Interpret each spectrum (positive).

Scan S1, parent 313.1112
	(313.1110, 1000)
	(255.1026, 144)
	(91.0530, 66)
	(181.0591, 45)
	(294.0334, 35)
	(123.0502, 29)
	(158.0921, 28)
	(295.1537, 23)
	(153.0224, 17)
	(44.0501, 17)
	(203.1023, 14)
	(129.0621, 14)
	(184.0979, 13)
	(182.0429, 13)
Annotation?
No annotation. tR 3314 s.

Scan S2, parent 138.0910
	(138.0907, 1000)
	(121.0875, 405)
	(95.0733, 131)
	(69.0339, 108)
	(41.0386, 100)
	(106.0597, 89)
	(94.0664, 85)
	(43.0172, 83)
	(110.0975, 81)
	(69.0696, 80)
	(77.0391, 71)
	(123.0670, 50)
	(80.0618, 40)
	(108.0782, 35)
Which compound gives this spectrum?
Ion formula C8H12NO+; adduct and structure open. tR 3242 s.
Ranked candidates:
- 2,4,6-Trimethylpyridine 1-oxide, Cc1cc(C)[n+]([O-])c(C)c1 as [M+H]+ (17%)
- 1-hydroxy-3,4,5-trimethylpyridin-1-ium, Cc1c[n+](O)cc(C)c1C as [M]+ (9%)
- 1-hydroxy-2,3,4-trimethylpyridin-1-ium, Cc1cc[n+](O)c(C)c1C as [M]+ (9%)
- 1-hydroxy-2,3,6-trimethylpyridin-1-ium, Cc1ccc(C)[n+](O)c1C as [M]+ (8%)
- 2,4,5-trimethyl-1-oxidopyridin-1-ium, Cc1cc(C)[n+]([O-])cc1C as [M+H]+ (4%)
- not listed (53%)
Peak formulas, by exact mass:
- 41.0386 C3H5+ loss of C5H7NO
- 43.0172 C2H3O+ loss of C6H9N
- 69.0339 C4H5O+ loss of C4H7N
- 69.0696 C5H9+ loss of C3H3NO
- 77.0391 C6H5+ loss of C2H7NO
- 110.0975 C7H12N+ loss of CO
- 121.0875 C8H11N+•
- 123.0670 C7H9NO+•
- 138.0907 C8H12NO+ (precursor)

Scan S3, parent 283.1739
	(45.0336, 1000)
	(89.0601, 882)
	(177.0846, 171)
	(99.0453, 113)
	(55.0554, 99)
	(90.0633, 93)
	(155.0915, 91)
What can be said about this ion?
Hexaethylene glycol, OCCOCCOCCOCCOCCOCCO; C12H26O7, [M+H]+. No standard was run. tR 3329 s.
Ranked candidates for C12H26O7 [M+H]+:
- Hexaethylene glycol, OCCOCCOCCOCCOCCOCCO (94%)
- not listed (6%)
Peak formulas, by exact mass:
- 45.0336 C2H5O+
- 55.0554 C4H7+
- 89.0601 C4H9O2+

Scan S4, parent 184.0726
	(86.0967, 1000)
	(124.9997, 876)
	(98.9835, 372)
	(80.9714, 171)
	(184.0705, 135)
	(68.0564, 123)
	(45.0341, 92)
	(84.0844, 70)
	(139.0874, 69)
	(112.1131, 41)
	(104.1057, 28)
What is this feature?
Phosphocholine, C[N+](C)(C)CCOP(=O)([O-])O; C5H15NO4P, [M]+. No standard was run. tR 3269 s.
Ranked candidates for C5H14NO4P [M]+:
- Phosphocholine, C[N+](C)(C)CCOP(=O)([O-])O (93%)
- not listed (7%)
Peak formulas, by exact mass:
- 45.0341 C2H5O+
- 86.0967 C5H12N+ loss of H3PO4
- 98.9835 H4O4P+ loss of C5H11N
- 124.9997 C2H6O4P+ loss of C3H9N

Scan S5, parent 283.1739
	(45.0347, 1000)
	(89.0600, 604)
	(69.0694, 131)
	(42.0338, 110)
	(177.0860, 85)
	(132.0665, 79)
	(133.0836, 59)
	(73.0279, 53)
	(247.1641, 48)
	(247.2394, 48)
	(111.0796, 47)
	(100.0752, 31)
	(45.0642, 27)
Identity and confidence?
Hexaethylene glycol, OCCOCCOCCOCCOCCOCCO; C12H26O7, [M+H]+. No standard was run. tR 3262 s.
Ranked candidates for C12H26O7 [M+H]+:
- Hexaethylene glycol, OCCOCCOCCOCCOCCOCCO (93%)
- not listed (7%)
Peak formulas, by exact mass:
- 45.0347 C2H5O+
- 69.0694 C5H9+
- 73.0279 C3H5O2+
- 89.0600 C4H9O2+
- 111.0796 C7H11O+

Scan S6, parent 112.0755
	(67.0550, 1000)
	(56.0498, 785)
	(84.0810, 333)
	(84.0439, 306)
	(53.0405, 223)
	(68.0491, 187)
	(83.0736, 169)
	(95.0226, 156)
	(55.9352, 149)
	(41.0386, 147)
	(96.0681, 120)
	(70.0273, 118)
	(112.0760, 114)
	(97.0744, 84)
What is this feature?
Likely formula C6H9NO ([M+H]+, ion C6H10NO+). tR 3306 s.
Ranked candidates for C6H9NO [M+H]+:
- 2,3,4,5-tetrahydropyridine-6-carbaldehyde, O=CC1=NCCCC1 (32%)
- 1,2,3,4-tetrahydropyridine-5-carbaldehyde, O=CC1=CNCCC1 (8%)
- not listed (60%)
Peak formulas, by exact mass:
- 41.0386 C3H5+ loss of C3H5NO
- 56.0498 C3H6N+ loss of C3H4O
- 67.0550 C5H7+ loss of CH3NO
- 68.0491 C4H6N+ loss of C2H4O
- 84.0439 C4H6NO+ loss of C2H4
- 84.0810 C5H10N+ loss of CO
- 112.0760 C6H10NO+ (precursor)

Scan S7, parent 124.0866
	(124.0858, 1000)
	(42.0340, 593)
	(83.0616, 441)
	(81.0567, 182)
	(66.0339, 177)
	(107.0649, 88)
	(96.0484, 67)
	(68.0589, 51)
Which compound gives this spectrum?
Ion formula C6H10N3+; adduct and structure open. tR 3335 s.
Peak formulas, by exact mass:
- 42.0340 C2H4N+ loss of C4H6N2
- 66.0339 C4H4N+ loss of C2H6N2
- 124.0858 C6H10N3+ (precursor)

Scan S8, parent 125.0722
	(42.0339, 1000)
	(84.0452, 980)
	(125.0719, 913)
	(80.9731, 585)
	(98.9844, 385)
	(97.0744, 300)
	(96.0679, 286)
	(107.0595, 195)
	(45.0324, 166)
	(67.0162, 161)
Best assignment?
Ion formula C6H9N2O+; adduct and structure open. tR 3293 s.
Peak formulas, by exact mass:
- 42.0339 C2H4N+ loss of C4H5NO
- 45.0324 C2H5O+ loss of C4H4N2
- 84.0452 C4H6NO+ loss of C2H3N
- 107.0595 C6H7N2+ loss of H2O
- 125.0719 C6H9N2O+ (precursor)

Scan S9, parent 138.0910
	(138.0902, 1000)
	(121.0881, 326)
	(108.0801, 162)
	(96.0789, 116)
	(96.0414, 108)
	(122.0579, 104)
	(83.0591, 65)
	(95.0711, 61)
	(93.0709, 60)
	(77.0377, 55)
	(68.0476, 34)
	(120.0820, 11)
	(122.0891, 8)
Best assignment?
Likely formula C8H11NO ([M+H]+, ion C8H12NO+). tR 3311 s.
Peak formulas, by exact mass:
- 77.0377 C6H5+ loss of C2H7NO
- 93.0709 C7H9+ loss of CH3NO
- 108.0801 C7H10N+ loss of CH2O
- 121.0881 C8H11N+•
- 138.0902 C8H12NO+ (precursor)

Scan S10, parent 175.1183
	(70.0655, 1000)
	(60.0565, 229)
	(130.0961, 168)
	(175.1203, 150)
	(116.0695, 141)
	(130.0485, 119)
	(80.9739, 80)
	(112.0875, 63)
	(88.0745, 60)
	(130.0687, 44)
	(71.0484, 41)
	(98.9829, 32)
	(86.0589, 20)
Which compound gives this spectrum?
[M+H]+ of Arginine (C6H14N4O2); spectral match. N=C(N)NCCCC(N)C(=O)O. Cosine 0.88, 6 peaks. tR 3266 s.
Peak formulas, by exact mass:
- 70.0655 C4H8N+
- 71.0484 C4H7O+
- 112.0875 C5H10N3+ loss of CH5NO2
- 130.0961 C5H12N3O+ loss of CH3NO
- 175.1203 C6H15N4O2+ (precursor)

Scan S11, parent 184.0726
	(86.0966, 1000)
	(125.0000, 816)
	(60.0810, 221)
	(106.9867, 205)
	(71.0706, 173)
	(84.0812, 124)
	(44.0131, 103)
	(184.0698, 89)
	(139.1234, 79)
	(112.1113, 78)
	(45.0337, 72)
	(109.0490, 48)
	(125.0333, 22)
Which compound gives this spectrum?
Ion formula C5H15NO4P+; adduct and structure open. tR 3263 s.
Peak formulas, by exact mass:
- 44.0131 CH2NO+
- 45.0337 C2H5O+
- 60.0810 C3H10N+
- 84.0812 C5H10N+ loss of H5O4P
- 86.0966 C5H12N+ loss of H3PO4
- 125.0000 C2H6O4P+ loss of C3H9N

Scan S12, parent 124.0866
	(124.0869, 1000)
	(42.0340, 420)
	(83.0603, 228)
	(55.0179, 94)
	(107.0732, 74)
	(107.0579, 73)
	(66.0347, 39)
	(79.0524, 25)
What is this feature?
Ion formula C6H10N3+; adduct and structure open. tR 3265 s.
Peak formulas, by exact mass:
- 42.0340 C2H4N+ loss of C4H6N2
- 66.0347 C4H4N+ loss of C2H6N2
- 83.0603 C4H7N2+ loss of C2H3N
- 124.0869 C6H10N3+ (precursor)

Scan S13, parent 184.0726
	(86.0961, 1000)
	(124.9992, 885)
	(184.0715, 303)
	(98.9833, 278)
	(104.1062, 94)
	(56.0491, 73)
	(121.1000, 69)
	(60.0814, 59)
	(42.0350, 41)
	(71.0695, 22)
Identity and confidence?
Ion formula C5H15NO4P+; adduct and structure open. tR 3303 s.
Peak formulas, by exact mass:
- 42.0350 C2H4N+
- 56.0491 C3H6N+
- 60.0814 C3H10N+
- 86.0961 C5H12N+ loss of H3PO4
- 98.9833 H4O4P+ loss of C5H11N
- 104.1062 C5H14NO+ loss of HPO3
- 124.9992 C2H6O4P+ loss of C3H9N
- 184.0715 C5H15NO4P+ (precursor)

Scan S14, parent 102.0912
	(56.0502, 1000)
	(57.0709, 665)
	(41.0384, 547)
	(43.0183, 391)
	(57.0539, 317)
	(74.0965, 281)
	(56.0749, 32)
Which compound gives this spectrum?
Ion formula C5H12NO+; adduct and structure open. tR 3297 s.
Peak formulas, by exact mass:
- 41.0384 C3H5+ loss of C2H7NO
- 43.0183 C2H3O+ loss of C3H9N
- 56.0502 C3H6N+ loss of C2H6O
- 57.0709 C4H9+ loss of CH3NO
- 74.0965 C4H12N+ loss of CO

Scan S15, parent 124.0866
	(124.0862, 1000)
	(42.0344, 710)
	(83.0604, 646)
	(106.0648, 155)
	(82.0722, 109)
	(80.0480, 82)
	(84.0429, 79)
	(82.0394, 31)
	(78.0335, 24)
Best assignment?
Ion formula C6H10N3+; adduct and structure open. tR 3231 s.
Peak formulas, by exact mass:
- 42.0344 C2H4N+ loss of C4H6N2
- 82.0394 C3H4N3+ loss of C3H6
- 83.0604 C4H7N2+ loss of C2H3N
- 124.0862 C6H10N3+ (precursor)

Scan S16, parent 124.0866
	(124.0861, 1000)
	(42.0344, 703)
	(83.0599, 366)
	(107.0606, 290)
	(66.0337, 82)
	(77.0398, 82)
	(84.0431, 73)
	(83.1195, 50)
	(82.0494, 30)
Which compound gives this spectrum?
Ion formula C6H10N3+; adduct and structure open. tR 3334 s.
Peak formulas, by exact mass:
- 42.0344 C2H4N+ loss of C4H6N2
- 66.0337 C4H4N+ loss of C2H6N2
- 83.0599 C4H7N2+ loss of C2H3N
- 107.0606 C6H7N2+ loss of NH3
- 124.0861 C6H10N3+ (precursor)

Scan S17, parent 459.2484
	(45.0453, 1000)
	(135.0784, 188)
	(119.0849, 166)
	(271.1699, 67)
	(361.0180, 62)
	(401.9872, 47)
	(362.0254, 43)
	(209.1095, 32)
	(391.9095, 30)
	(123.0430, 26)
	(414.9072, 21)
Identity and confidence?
No annotation. tR 3252 s.

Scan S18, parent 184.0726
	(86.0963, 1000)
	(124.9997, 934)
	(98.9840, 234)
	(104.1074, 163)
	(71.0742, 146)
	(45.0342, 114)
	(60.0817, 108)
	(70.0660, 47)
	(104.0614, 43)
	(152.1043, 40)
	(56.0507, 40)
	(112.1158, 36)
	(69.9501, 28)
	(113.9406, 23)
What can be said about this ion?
Ion formula C5H15NO4P+; adduct and structure open. tR 3335 s.
Peak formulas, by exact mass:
- 45.0342 C2H5O+
- 60.0817 C3H10N+
- 70.0660 C4H8N+
- 86.0963 C5H12N+ loss of H3PO4
- 98.9840 H4O4P+ loss of C5H11N
- 104.1074 C5H14NO+ loss of HPO3
- 124.9997 C2H6O4P+ loss of C3H9N

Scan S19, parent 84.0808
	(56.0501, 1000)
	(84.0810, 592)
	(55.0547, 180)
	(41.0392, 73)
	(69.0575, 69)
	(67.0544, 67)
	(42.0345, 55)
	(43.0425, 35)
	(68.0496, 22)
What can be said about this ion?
Ion formula C5H10N+; adduct and structure open. tR 3308 s.
Peak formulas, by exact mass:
- 41.0392 C3H5+ loss of C2H5N
- 42.0345 C2H4N+ loss of C3H6
- 55.0547 C4H7+ loss of CH3N
- 56.0501 C3H6N+ loss of C2H4
- 67.0544 C5H7+ loss of NH3
- 84.0810 C5H10N+ (precursor)

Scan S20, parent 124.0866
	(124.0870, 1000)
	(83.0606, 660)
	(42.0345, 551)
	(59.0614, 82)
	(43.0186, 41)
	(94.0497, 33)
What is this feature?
Ion formula C6H10N3+; adduct and structure open. Likely class: Organonitrogen compounds. tR 3302 s.
Peak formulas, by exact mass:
- 42.0345 C2H4N+ loss of C4H6N2
- 59.0614 C2H7N2+ loss of C4H3N
- 83.0606 C4H7N2+ loss of C2H3N
- 124.0870 C6H10N3+ (precursor)

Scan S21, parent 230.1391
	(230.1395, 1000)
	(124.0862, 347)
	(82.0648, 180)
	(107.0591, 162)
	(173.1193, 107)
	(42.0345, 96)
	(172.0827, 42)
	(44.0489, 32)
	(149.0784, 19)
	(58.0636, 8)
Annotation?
Ion formula C12H16N5+; adduct and structure open. tR 3260 s.
Peak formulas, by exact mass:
- 42.0345 C2H4N+
- 44.0489 C2H6N+
- 82.0648 C5H8N+
- 107.0591 C6H7N2+
- 124.0862 C6H10N3+
- 230.1395 C12H16N5+ (precursor)

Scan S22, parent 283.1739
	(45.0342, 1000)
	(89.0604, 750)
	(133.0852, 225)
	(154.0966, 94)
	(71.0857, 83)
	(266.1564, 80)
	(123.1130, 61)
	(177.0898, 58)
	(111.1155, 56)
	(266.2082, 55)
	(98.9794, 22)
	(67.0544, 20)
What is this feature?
Hexaethylene glycol, OCCOCCOCCOCCOCCOCCO; C12H26O7, [M+H]+. No standard was run. tR 3268 s.
Ranked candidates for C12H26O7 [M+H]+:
- Hexaethylene glycol, OCCOCCOCCOCCOCCOCCO (94%)
- not listed (6%)
Peak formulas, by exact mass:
- 45.0342 C2H5O+
- 71.0857 C5H11+
- 89.0604 C4H9O2+
- 111.1155 C8H15+
- 133.0852 C6H13O3+

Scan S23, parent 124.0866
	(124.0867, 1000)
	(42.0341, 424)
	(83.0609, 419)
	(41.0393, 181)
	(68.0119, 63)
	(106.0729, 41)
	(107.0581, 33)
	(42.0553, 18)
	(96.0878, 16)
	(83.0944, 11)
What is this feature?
Ion formula C6H10N3+; adduct and structure open. tR 3300 s.
Peak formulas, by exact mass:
- 41.0393 C3H5+ loss of C3H5N3
- 42.0341 C2H4N+ loss of C4H6N2
- 83.0609 C4H7N2+ loss of C2H3N
- 124.0867 C6H10N3+ (precursor)

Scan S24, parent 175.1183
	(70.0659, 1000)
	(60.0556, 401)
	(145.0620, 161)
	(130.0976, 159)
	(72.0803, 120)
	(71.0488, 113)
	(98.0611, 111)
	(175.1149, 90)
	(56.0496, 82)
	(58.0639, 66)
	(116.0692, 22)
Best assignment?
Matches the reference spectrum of Arginine. Formula C6H14N4O2, ion [M+H]+, structure NC(=N)NCCCC(N)C(=O)O. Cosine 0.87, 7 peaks. tR 3299 s.
Peak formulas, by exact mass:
- 70.0659 C4H8N+
- 71.0488 C4H7O+
- 72.0803 C4H10N+
- 130.0976 C5H12N3O+ loss of CH3NO

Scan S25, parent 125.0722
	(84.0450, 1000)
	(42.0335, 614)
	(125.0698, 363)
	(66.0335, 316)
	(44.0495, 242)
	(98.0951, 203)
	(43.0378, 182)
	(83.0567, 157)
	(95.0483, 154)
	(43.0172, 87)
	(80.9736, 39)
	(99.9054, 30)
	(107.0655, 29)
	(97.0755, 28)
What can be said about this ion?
Ion formula C6H9N2O+; adduct and structure open. tR 3351 s.
Peak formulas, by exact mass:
- 42.0335 C2H4N+ loss of C4H5NO
- 43.0172 C2H3O+ loss of C4H6N2
- 44.0495 C2H6N+ loss of C4H3NO
- 66.0335 C4H4N+ loss of C2H5NO
- 84.0450 C4H6NO+ loss of C2H3N
- 125.0698 C6H9N2O+ (precursor)

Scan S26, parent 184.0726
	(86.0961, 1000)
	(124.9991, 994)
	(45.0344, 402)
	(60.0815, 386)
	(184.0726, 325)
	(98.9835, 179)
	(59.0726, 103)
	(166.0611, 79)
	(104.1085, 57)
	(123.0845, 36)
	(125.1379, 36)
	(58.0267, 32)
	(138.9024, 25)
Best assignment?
Ion formula C5H15NO4P+; adduct and structure open. tR 3337 s.
Peak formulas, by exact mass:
- 45.0344 C2H5O+
- 60.0815 C3H10N+
- 86.0961 C5H12N+ loss of H3PO4
- 98.9835 H4O4P+ loss of C5H11N
- 124.9991 C2H6O4P+ loss of C3H9N
- 184.0726 C5H15NO4P+ (precursor)

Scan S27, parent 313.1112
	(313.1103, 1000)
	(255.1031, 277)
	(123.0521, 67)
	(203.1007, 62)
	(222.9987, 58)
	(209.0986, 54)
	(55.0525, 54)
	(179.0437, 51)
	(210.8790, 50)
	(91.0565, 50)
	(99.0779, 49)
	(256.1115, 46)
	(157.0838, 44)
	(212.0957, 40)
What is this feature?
Unassigned. tR 3313 s.

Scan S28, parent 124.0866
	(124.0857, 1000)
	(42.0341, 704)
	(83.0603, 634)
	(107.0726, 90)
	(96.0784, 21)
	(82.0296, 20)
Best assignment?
Ion formula C6H10N3+; adduct and structure open. tR 3268 s.
Peak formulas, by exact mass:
- 42.0341 C2H4N+ loss of C4H6N2
- 83.0603 C4H7N2+ loss of C2H3N
- 124.0857 C6H10N3+ (precursor)

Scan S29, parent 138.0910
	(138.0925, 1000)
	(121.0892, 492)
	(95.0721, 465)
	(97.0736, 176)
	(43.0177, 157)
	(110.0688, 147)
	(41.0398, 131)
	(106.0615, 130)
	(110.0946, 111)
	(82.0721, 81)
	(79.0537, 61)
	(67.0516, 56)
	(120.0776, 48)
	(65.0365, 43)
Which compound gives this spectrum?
Likely formula C8H11NO ([M+H]+, ion C8H12NO+). tR 3276 s.
Peak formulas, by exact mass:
- 43.0177 C2H3O+ loss of C6H9N
- 79.0537 C6H7+ loss of C2H5NO
- 121.0892 C8H11N+•
- 138.0925 C8H12NO+ (precursor)

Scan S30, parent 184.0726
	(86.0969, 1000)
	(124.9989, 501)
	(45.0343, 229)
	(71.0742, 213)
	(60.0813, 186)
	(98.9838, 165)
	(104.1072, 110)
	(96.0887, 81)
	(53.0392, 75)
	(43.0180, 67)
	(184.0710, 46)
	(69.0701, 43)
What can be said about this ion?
Ion formula C5H15NO4P+; adduct and structure open. tR 3301 s.
Peak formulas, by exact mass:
- 43.0180 C2H3O+
- 45.0343 C2H5O+
- 53.0392 C4H5+
- 60.0813 C3H10N+
- 69.0701 C5H9+
- 86.0969 C5H12N+ loss of H3PO4
- 98.9838 H4O4P+ loss of C5H11N
- 104.1072 C5H14NO+ loss of HPO3
- 124.9989 C2H6O4P+ loss of C3H9N

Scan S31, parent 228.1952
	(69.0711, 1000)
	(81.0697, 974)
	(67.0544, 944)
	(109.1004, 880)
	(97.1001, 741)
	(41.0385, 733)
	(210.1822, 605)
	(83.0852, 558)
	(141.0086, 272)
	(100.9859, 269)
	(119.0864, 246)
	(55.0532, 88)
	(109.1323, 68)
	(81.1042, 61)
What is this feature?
Ion formula C13H26NO2+; adduct and structure open. tR 3249 s.
Peak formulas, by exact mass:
- 41.0385 C3H5+
- 55.0532 C4H7+
- 67.0544 C5H7+
- 69.0711 C5H9+
- 81.0697 C6H9+
- 83.0852 C6H11+
- 97.1001 C7H13+
- 109.1004 C8H13+
- 119.0864 C9H11+

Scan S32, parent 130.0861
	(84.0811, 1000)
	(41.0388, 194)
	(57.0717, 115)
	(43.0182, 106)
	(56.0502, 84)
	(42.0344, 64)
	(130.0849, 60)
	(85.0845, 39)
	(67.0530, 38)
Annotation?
Likely formula C6H11NO2 ([M+H]+, ion C6H12NO2+). tR 3356 s.
Ranked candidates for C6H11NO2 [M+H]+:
- Pipecolic acid, O=C(O)C1CCCCN1 (11%)
- cycloleucine, NC1(C(=O)O)CCCC1 (9%)
- 4-Methyl-2-pyroolidine carboxylic acid, CC1CNC(C(=O)O)C1 (8%)
- 5-methylpyrrolidine-2-carboxylic acid, CC1CCC(C(=O)O)N1 (7%)
- 2-iminohexanoic acid, CCCCC(=N)C(=O)O (4%)
- not listed (61%)
Peak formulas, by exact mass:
- 41.0388 C3H5+ loss of C3H7NO2
- 42.0344 C2H4N+ loss of C4H8O2
- 43.0182 C2H3O+ loss of C4H9NO
- 56.0502 C3H6N+ loss of C3H6O2
- 84.0811 C5H10N+ loss of CH2O2
- 130.0849 C6H12NO2+ (precursor)

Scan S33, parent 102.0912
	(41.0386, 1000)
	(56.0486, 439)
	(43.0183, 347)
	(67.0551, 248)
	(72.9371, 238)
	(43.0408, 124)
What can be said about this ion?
Ion formula C5H12NO+; adduct and structure open. tR 3282 s.
Peak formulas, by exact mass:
- 41.0386 C3H5+ loss of C2H7NO
- 43.0183 C2H3O+ loss of C3H9N
- 56.0486 C3H6N+ loss of C2H6O
- 67.0551 C5H7+ loss of H2O + NH3

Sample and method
Organism: Homo sapiens
MS platform: 6545 Q-TOF LC/MS
Dataset: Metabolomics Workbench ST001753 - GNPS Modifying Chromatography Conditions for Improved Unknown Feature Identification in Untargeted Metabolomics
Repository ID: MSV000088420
